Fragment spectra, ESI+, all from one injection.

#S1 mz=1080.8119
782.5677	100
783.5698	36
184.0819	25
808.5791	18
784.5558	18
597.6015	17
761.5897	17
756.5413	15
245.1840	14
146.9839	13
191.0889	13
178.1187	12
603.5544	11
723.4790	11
No annotation. Observed at 10.1 min.

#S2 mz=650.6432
264.2679	100	C18H34N+
265.2710	26
282.2798	18	C18H36NO+
252.2672	11	C17H34N+
632.6321	9	C42H82NO2+ (H2O lost)
283.2828	7
633.6364	4
266.2733	4
292.2976	4	C20H38N+
253.2699	4
615.6200	4
[M+H]+ of Cer 18:1;O2/24:0, C42H83NO3 (rule-based lipid annotation). Observed at 12.1 min.

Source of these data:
Organism listed for the study: Pseudomonas aeruginosa group
Mass spectrometer: maXis
Sample: material: sputum culture in artificial CF medium; setting: pH 5
Data set: WinCF pH Experiments
